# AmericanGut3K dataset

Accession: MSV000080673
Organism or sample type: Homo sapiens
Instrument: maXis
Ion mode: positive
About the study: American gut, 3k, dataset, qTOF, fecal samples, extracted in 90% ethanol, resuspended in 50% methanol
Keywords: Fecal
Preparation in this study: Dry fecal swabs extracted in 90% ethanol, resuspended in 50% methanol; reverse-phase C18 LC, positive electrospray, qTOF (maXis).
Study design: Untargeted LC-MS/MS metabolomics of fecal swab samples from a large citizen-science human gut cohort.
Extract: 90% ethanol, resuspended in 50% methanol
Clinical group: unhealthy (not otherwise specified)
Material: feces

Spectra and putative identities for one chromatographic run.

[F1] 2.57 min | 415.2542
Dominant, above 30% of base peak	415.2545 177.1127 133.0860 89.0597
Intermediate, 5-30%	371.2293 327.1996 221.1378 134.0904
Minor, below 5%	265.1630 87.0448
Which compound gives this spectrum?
[M+H]+, C18H38O10, OCCOCCOCCOCCOCCOCCOCCOCCOCCO, Nonaethylene glycol [level 2].
Peak assignments: 87.0448 C4H7O2+ | 89.0597 C4H9O2+ (*CCOCCO) | 133.0860 C6H13O3+ (*CCOCCOCCO) | 177.1127 C8H17O4+ (*CCOCCOCCOCCO) | 221.1378 C10H21O5+ (*CCOCCOCCOCCOCCO) | 265.1630 C12H25O6+ (*CCOCCOCCOCCOCCOCCO) | 327.1996 C14H31O8+ (*OCCOCCOCCOCCOCCOCCOCCO) | 415.2545 precursor

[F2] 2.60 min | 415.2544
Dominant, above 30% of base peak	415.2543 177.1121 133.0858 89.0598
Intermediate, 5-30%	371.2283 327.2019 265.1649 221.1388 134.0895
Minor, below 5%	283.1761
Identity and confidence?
[M+H]+ of Nonaethylene glycol (C18H38O10); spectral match. OCCOCCOCCOCCOCCOCCOCCOCCOCCO.
Peak assignments: 89.0598 C4H9O2+ (*CCOCCO) | 133.0858 C6H13O3+ (*CCOCCOCCO) | 177.1121 C8H17O4+ (*CCOCCOCCOCCO) | 221.1388 C10H21O5+ (*CCOCCOCCOCCOCCO) | 265.1649 C12H25O6+ (*CCOCCOCCOCCOCCOCCO) | 283.1761 C12H27O7+ (*OCCOCCOCCOCCOCCOCCO) | 327.2019 C14H31O8+ (*OCCOCCOCCOCCOCCOCCOCCO) | 371.2283 C16H35O9+ loss of C2H4O | 415.2543 precursor

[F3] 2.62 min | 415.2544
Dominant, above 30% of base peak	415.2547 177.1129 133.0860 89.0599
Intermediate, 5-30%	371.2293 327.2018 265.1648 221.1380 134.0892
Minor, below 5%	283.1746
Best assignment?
C18H38O10, seen as [M+H]+. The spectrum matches Nonaethylene glycol, OCCOCCOCCOCCOCCOCCOCCOCCOCCO (MSI level 2). Stereochemistry is not determined.
Peak assignments: 89.0599 C4H9O2+ (*CCOCCO) | 133.0860 C6H13O3+ (*CCOCCOCCO) | 177.1129 C8H17O4+ (*CCOCCOCCOCCO) | 221.1380 C10H21O5+ (*CCOCCOCCOCCOCCO) | 265.1648 C12H25O6+ (*CCOCCOCCOCCOCCOCCO) | 283.1746 C12H27O7+ (*OCCOCCOCCOCCOCCOCCO) | 327.2018 C14H31O8+ (*OCCOCCOCCOCCOCCOCCOCCO) | 415.2547 precursor

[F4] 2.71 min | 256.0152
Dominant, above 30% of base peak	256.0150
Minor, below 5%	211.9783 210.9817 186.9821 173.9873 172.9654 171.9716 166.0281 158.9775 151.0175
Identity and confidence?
Formula C9H7Cl2N5, ion [M+H]+. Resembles lamotrigine (Nc1nnc(-c2cccc(Cl)c2Cl)c(N)n1) but not peak for peak; possibly an isomer.
Peak assignments: 166.0281 C8H7ClN2+• | 171.9716 C7H4Cl2N+ loss of C2H4N4 | 173.9873 C7H6Cl2N+ loss of C2H2N4 | 186.9821 C7H5Cl2N2+ loss of C2H3N3 | 211.9783 C8H4Cl2N3+ loss of CH4N2 | 256.0150 precursor

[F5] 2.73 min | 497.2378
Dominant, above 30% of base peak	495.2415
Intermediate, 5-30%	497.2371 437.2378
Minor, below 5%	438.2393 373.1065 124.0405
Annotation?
No annotation.

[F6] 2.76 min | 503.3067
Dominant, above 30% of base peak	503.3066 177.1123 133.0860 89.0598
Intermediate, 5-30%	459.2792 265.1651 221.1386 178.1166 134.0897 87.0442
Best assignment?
[M+H]+, C22H46O12, OCCOCCOCCOCCOCCOCCOCCOCCOCCOCCOCCO, undecaethylene glycol [level 2].
Peak assignments: 87.0442 C4H7O2+ | 89.0598 C4H9O2+ (*CCOCCO) | 133.0860 C6H13O3+ (*CCOCCOCCO) | 177.1123 C8H17O4+ (*CCOCCOCCOCCO) | 221.1386 C10H21O5+ (*CCOCCOCCOCCOCCO) | 265.1651 C12H25O6+ (*CCOCCOCCOCCOCCOCCO) | 503.3066 precursor

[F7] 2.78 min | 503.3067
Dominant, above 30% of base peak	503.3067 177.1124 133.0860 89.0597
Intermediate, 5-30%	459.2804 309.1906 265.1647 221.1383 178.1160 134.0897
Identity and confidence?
[M+H]+, C22H46O12, OCCOCCOCCOCCOCCOCCOCCOCCOCCOCCOCCO, undecaethylene glycol [level 2].
Peak assignments: 89.0597 C4H9O2+ (*CCOCCO) | 133.0860 C6H13O3+ (*CCOCCOCCO) | 177.1124 C8H17O4+ (*CCOCCOCCOCCO) | 221.1383 C10H21O5+ (*CCOCCOCCOCCOCCO) | 265.1647 C12H25O6+ (*CCOCCOCCOCCOCCOCCO) | 459.2804 C20H43O11+ loss of C2H4O | 503.3067 precursor

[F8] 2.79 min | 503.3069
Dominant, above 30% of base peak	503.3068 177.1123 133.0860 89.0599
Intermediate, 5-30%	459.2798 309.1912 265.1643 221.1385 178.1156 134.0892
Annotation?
Neutral formula C22H46O12 ([M+H]+); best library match undecaethylene glycol, SMILES OCCOCCOCCOCCOCCOCCOCCOCCOCCOCCOCCO.
Peak assignments: 89.0599 C4H9O2+ (*CCOCCO) | 133.0860 C6H13O3+ (*CCOCCOCCO) | 177.1123 C8H17O4+ (*CCOCCOCCOCCO) | 221.1385 C10H21O5+ (*CCOCCOCCOCCOCCO) | 265.1643 C12H25O6+ (*CCOCCOCCOCCOCCOCCO) | 503.3068 precursor

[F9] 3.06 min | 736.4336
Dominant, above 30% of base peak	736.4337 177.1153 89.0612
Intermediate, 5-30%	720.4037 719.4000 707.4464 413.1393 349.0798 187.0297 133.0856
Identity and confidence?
Unknown.

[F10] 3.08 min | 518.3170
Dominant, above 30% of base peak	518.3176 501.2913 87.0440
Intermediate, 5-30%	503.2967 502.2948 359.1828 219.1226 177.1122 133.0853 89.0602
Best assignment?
C22H48NO12+; most likely C22H44O12 as [M+NH4]+. No structure assigned. Confidence 0.95.
Peak assignments: 87.0440 C4H7O2+ | 89.0602 C4H9O2+ | 133.0853 C6H13O3+ | 177.1122 C8H17O4+ | 219.1226 C10H19O5+ | 501.2913 C22H45O12+ loss of NH3 | 518.3176 precursor
Candidates for C22H44O12 [M+NH4]+, with the chance of each: CC(=O)OCCOCCOCCOCCOCCOCCOCCOCCOCCOCCO (in silico), p=11% | COC(=O)CCOCCOCCOCCOCCOCCOCCOCCOCCOCCO, p=8% | something else, p=81%

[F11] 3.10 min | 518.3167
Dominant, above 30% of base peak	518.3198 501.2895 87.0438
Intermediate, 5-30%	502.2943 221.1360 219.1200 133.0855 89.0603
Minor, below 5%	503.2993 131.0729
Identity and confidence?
C22H48NO12+; most likely C22H44O12 as [M+NH4]+. No structure assigned. Confidence 0.94.
Peak assignments: 87.0438 C4H7O2+ | 89.0603 C4H9O2+ | 133.0855 C6H13O3+ | 501.2895 C22H45O12+ loss of NH3 | 518.3198 precursor
Candidates for C22H44O12 [M+NH4]+, with the chance of each: CC(=O)OCCOCCOCCOCCOCCOCCOCCOCCOCCOCCO (in silico), p=11% | COC(=O)CCOCCOCCOCCOCCOCCOCCOCCOCCOCCO, p=8% | something else, p=81%

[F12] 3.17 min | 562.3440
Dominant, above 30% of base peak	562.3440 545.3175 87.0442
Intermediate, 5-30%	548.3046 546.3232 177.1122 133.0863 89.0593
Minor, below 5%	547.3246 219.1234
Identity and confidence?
C24H52NO13+; most likely C24H48O13 as [M+NH4]+. No structure assigned. Confidence 0.97.
Peak assignments: 87.0442 C4H7O2+ | 89.0593 C4H9O2+ | 133.0863 C6H13O3+ | 177.1122 C8H17O4+ | 219.1234 C10H19O5+ | 545.3175 C24H49O13+ loss of NH3 | 562.3440 precursor
Candidates for C24H48O13 [M+NH4]+, with the chance of each: CC(=O)OCCOCCOCCOCCOCCOCCOCCOCCOCCOCCOCCO (in silico), p=21% | something else, p=79%

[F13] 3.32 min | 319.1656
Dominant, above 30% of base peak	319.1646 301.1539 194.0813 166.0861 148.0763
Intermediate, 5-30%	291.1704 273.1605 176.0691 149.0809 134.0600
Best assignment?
C17H23N2O4+; most likely C17H22N2O4 as [M+H]+. No structure assigned. Confidence 0.95.
Peak assignments: 134.0600 C8H8NO+ | 148.0763 C9H10NO+ | 166.0861 C9H12NO2+ | 176.0691 C10H10NO2+ | 194.0813 C10H12NO3+ | 273.1605 C16H21N2O2+ loss of CH2O2 | 291.1704 C16H23N2O3+ loss of CO | 301.1539 C17H21N2O3+ loss of H2O | 319.1646 precursor

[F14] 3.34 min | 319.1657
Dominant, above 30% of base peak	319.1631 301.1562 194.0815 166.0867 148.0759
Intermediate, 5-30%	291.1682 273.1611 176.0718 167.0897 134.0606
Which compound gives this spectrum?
C17H23N2O4+; most likely C17H22N2O4 as [M+H]+. No structure assigned. Confidence 0.95.
Peak assignments: 134.0606 C8H8NO+ | 148.0759 C9H10NO+ | 166.0867 C9H12NO2+ | 194.0815 C10H12NO3+ | 291.1682 C16H23N2O3+ loss of CO | 319.1631 precursor

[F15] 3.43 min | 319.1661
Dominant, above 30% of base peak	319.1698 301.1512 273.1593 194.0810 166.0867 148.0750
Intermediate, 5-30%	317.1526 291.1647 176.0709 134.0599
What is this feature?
C17H23N2O4+; most likely C17H22N2O4 as [M+H]+. No structure assigned. Confidence 0.93.
Peak assignments: 134.0599 C8H8NO+ | 148.0750 C9H10NO+ | 166.0867 C9H12NO2+ | 176.0709 C10H10NO2+ | 194.0810 C10H12NO3+ | 273.1593 C16H21N2O2+ loss of CH2O2

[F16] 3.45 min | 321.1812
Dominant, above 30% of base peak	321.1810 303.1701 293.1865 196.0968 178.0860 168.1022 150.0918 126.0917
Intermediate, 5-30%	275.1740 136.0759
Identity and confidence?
C17H25N2O4+; most likely C17H24N2O4 as [M+H]+. No structure assigned. Confidence 0.90.
Peak assignments: 126.0917 C7H12NO+ | 136.0759 C8H10NO+ | 150.0918 C9H12NO+ | 168.1022 C9H14NO2+ | 178.0860 C10H12NO2+ | 196.0968 C10H14NO3+ | 275.1740 C16H23N2O2+ loss of CH2O2 | 293.1865 C16H25N2O3+ loss of CO | 303.1701 C17H23N2O3+ loss of H2O | 321.1810 precursor

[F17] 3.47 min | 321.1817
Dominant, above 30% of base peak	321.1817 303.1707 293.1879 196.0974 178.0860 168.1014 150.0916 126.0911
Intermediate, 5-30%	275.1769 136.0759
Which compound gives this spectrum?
C17H25N2O4+; most likely C17H24N2O4 as [M+H]+. No structure assigned. Confidence 0.91.
Peak assignments: 126.0911 C7H12NO+ | 136.0759 C8H10NO+ | 150.0916 C9H12NO+ | 168.1014 C9H14NO2+ | 178.0860 C10H12NO2+ | 196.0974 C10H14NO3+ | 303.1707 C17H23N2O3+ loss of H2O | 321.1817 precursor

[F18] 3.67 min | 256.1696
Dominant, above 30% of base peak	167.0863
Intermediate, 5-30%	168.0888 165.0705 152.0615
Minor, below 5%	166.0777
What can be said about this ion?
Not annotated.

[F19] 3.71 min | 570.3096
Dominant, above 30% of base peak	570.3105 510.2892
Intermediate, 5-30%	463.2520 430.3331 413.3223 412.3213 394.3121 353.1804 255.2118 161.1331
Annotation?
C29H48NO8S+; most likely C29H47NO8S as [M+H]+. No structure assigned. Confidence 0.92.
Peak assignments: 161.1331 C12H17+ | 255.2118 C19H27+ | 353.1804 C18H27NO6+• | 463.2520 C26H39O5S+ | 510.2892 C27H44NO6S+ loss of C2H4O2 | 570.3105 precursor

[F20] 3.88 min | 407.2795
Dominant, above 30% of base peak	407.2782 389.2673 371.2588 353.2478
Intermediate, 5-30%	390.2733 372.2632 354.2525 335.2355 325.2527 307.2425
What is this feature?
[M+H]+ of C24H38O5. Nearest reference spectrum 3-alpha-7-beta-12-keto, C1CC(C(C)CCC(=O)O)C2(C)C(=O)CC3C(C(O)CC4CC(O)CCC43C)C12; the fit is partial, so an isomer is as likely.
Peak assignments: 307.2425 C23H31+ | 325.2527 C23H33O+ loss of CH6O4 | 335.2355 C24H31O+ loss of H8O4 | 353.2478 C24H33O2+ loss of 3 H2O | 371.2588 C24H35O3+ loss of 2 H2O | 389.2673 C24H37O4+ loss of H2O | 407.2782 precursor

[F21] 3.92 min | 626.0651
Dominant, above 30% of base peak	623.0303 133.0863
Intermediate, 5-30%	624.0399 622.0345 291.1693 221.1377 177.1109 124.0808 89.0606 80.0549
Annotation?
No annotation.

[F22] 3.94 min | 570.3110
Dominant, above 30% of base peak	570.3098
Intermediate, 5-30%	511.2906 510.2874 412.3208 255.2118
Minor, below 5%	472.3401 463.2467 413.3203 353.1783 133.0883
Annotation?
C29H48NO8S+; most likely C29H47NO8S as [M+H]+. No structure assigned. Confidence 0.91.
Peak assignments: 255.2118 C19H27+ | 353.1783 C19H29O4S+ | 472.3401 C29H46NO4+ loss of H2O4S | 510.2874 C27H44NO6S+ loss of C2H4O2 | 570.3098 precursor

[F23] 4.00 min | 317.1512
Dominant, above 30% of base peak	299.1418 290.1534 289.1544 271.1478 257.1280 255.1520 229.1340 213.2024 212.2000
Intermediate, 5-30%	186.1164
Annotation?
No annotation.

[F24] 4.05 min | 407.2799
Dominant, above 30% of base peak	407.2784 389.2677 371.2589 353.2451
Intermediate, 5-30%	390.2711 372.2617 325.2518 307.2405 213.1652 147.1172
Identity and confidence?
Level 3: C24H38O5 | [M+H]+ | 3-alpha-7-beta-12-keto or isomer | CC(CCC(=O)O)C1CCC2C3C(O)CC4CC(O)CCC4(C)C3CC(=O)C12C.
Peak assignments: 147.1172 C11H15+ | 307.2405 C23H31+ | 325.2518 C23H33O+ loss of CH6O4 | 353.2451 C24H33O2+ loss of 3 H2O | 371.2589 C24H35O3+ loss of 2 H2O | 389.2677 C24H37O4+ loss of H2O | 407.2784 precursor

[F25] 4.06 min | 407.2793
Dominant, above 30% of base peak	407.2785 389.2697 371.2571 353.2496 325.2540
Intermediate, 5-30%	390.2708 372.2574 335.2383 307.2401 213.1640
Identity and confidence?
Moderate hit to 3-alpha-7-beta-12-keto, CC(CCC(=O)O)C1CCC2C3C(O)CC4CC(O)CCC4(C)C3CC(=O)C12C; C24H38O5 as [M+H]+. The formula is firmer than the structure.
Peak assignments: 213.1640 C16H21+ | 307.2401 C23H31+ | 325.2540 C23H33O+ loss of CH6O4 | 335.2383 C24H31O+ loss of H8O4 | 371.2571 C24H35O3+ loss of 2 H2O | 389.2697 C24H37O4+ loss of H2O | 407.2785 precursor

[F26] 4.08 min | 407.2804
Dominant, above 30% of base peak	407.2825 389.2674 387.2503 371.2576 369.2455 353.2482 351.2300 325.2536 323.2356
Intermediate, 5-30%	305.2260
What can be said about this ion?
Composition C24H39O5+; not identified further. Confidence 1.00.
Peak assignments: 305.2260 C23H29+ | 323.2356 C23H31O+ loss of CH8O4 | 325.2536 C23H33O+ loss of CH6O4 | 353.2482 C24H33O2+ loss of 3 H2O | 371.2576 C24H35O3+ loss of 2 H2O | 389.2674 C24H37O4+ loss of H2O | 407.2825 precursor

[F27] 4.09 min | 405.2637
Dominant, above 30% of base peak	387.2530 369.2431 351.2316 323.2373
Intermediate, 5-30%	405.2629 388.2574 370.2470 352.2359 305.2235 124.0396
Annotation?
C24H36O5, [M+H]+: 3a-7,12-diketo-cholanic-acid or an isomer (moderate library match). CC12C(=O)CC3C(C(=O)CC4CC(O)CCC43C)C1CCC2C(C)CCC(=O)O.
Peak assignments: 323.2373 C23H31O+ loss of CH6O4 | 351.2316 C24H31O2+ loss of 3 H2O | 369.2431 C24H33O3+ loss of 2 H2O | 387.2530 C24H35O4+ loss of H2O | 405.2629 precursor

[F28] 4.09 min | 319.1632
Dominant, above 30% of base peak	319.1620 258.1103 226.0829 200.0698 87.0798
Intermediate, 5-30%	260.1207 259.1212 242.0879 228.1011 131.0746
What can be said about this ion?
C15H21F3N2O2, seen as [M+H]+; assigned to Fluvoxamine, COCCCCC(=NOCCN)c1ccc(C(F)(F)F)cc1. Confidence 0.98.
Peak assignments: 87.0798 C5H11O+ (*CCCCOC) | 226.0829 C12H11F3N+ loss of C3H11NO2 | 258.1103 C13H15F3NO+ (*N=C(CCCCOC)c1ccc(C(F)(F)F)cc1) | 319.1620 precursor
Candidates for C15H21F3N2O2 [M+H]+, with the chance of each: Fluvoxamine, COCCCCC(=NOCCN)c1ccc(C(F)(F)F)cc1, p=98% | something else, p=2%

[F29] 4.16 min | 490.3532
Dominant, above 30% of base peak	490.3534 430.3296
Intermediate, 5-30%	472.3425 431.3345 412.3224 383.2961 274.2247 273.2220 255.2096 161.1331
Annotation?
C29H48NO5+; most likely C29H47NO5 as [M+H]+. No structure assigned. Confidence 0.92.
Peak assignments: 161.1331 C12H17+ | 255.2096 C19H27+ | 273.2220 C19H29O+ | 383.2961 C26H39O2+ | 412.3224 C27H42NO2+ loss of C2H6O3 | 430.3296 C27H44NO3+ loss of C2H4O2 | 472.3425 C29H46NO4+ loss of H2O | 490.3534 precursor
Candidates for C29H47NO5 [M+H]+, with the chance of each: CC(=O)OC1CC(CO)CNC12OC1CC3C4CCC5CC(O)CCC5(C)C4CCC3(C)C1C2C (in silico), p=15% | CC(=O)OC1CCC2(C)C(CCC3C2CCC2(C)C3CC3OC4(NCC(CO)CC4O)C(C)C32)C1 (in silico), p=3% | something else, p=82%

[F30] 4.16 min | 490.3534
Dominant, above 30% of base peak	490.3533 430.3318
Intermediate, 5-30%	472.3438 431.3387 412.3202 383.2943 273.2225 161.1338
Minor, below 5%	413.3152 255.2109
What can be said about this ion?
Composition C29H48NO5+; not identified further. Confidence 1.00.
Peak assignments: 255.2109 C19H27+ | 273.2225 C19H29O+ | 383.2943 C26H39O2+ | 412.3202 C27H42NO2+ loss of C2H6O3 | 430.3318 C27H44NO3+ loss of C2H4O2 | 431.3387 C27H45NO3+• | 472.3438 C29H46NO4+ loss of H2O | 490.3533 precursor

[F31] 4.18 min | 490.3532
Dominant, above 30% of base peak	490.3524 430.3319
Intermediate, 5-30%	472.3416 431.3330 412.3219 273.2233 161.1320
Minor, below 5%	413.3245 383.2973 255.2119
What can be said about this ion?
C29H48NO5+; most likely C29H47NO5 as [M+H]+. No structure assigned. Likely class: Steroids and steroid derivatives. Confidence 0.93.
Peak assignments: 161.1320 C12H17+ | 412.3219 C27H42NO2+ loss of C2H6O3 | 430.3319 C27H44NO3+ loss of C2H4O2 | 472.3416 C29H46NO4+ loss of H2O | 490.3524 precursor
Candidates for C29H47NO5 [M+H]+, with the chance of each: CC(=O)OC1CC(CO)CNC12OC1CC3C4CCC5CC(O)CCC5(C)C4CCC3(C)C1C2C (in silico), p=15% | CC(=O)OC1CCC2(C)C(CCC3C2CCC2(C)C3CC3OC4(NCC(CO)CC4O)C(C)C32)C1 (in silico), p=3% | something else, p=82%

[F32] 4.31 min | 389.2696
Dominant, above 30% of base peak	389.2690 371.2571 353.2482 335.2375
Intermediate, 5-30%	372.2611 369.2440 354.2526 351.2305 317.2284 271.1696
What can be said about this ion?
Composition C24H37O4+; not identified further. Confidence 1.00.
Peak assignments: 271.1696 C18H23O2+ | 335.2375 C24H31O+ loss of 3 H2O | 353.2482 C24H33O2+ loss of 2 H2O | 371.2571 C24H35O3+ loss of H2O | 389.2690 precursor

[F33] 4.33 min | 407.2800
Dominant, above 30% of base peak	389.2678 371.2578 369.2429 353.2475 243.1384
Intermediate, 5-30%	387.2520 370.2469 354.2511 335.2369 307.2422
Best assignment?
Composition C24H39O5+; not identified further. Confidence 1.00.
Peak assignments: 307.2422 C23H31+ | 335.2369 C24H31O+ loss of H8O4 | 353.2475 C24H33O2+ loss of 3 H2O | 371.2578 C24H35O3+ loss of 2 H2O | 389.2678 C24H37O4+ loss of H2O

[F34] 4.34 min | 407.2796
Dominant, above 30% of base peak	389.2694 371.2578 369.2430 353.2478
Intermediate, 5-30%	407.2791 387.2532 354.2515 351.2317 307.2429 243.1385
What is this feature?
Composition C24H39O5+; not identified further. Confidence 1.00.
Peak assignments: 307.2429 C23H31+ | 353.2478 C24H33O2+ loss of 3 H2O | 371.2578 C24H35O3+ loss of 2 H2O | 389.2694 C24H37O4+ loss of H2O | 407.2791 precursor

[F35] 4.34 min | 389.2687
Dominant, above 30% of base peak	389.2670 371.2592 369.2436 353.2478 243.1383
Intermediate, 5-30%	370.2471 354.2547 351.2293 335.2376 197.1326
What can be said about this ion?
Composition C24H37O4+; not identified further. Confidence 1.00.
Peak assignments: 197.1326 C15H17+ | 243.1383 C16H19O2+ | 335.2376 C24H31O+ loss of 3 H2O | 353.2478 C24H33O2+ loss of 2 H2O | 354.2547 C24H34O2+• | 371.2592 C24H35O3+ loss of H2O | 389.2670 precursor

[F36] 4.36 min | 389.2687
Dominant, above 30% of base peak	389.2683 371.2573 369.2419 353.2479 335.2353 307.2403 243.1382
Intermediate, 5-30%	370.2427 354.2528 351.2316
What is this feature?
Composition C24H37O4+; not identified further. Likely class: Steroids and steroid derivatives. Confidence 1.00. May be an in-source fragment of F33.
Peak assignments: 243.1382 C16H19O2+ | 307.2403 C23H31+ loss of CH6O4 | 335.2353 C24H31O+ loss of 3 H2O | 353.2479 C24H33O2+ loss of 2 H2O | 371.2573 C24H35O3+ loss of H2O | 389.2683 precursor

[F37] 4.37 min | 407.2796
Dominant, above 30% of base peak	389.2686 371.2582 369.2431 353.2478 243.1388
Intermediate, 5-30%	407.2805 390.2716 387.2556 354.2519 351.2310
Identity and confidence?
Composition C24H39O5+; not identified further. Likely class: Steroids and steroid derivatives. Confidence 1.00.
Peak assignments: 353.2478 C24H33O2+ loss of 3 H2O | 371.2582 C24H35O3+ loss of 2 H2O | 389.2686 C24H37O4+ loss of H2O | 407.2805 precursor

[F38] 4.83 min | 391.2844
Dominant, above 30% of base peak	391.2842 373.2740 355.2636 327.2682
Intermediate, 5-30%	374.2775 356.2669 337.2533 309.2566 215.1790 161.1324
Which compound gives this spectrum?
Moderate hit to 12-Ketolithocholic acid, CC(CCC(=O)O)C1CCC2C3CCC4CC(O)CCC4(C)C3CC(=O)C12C; C24H38O4 as [M+H]+. The formula is firmer than the structure.
Peak assignments: 161.1324 C12H17+ | 215.1790 C16H23+ | 309.2566 C23H33+ loss of CH6O4 | 327.2682 C23H35O+ loss of CH2O2 + H2O | 337.2533 C24H33O+ loss of 3 H2O | 355.2636 C24H35O2+ loss of 2 H2O | 373.2740 C24H37O3+ loss of H2O | 391.2842 precursor
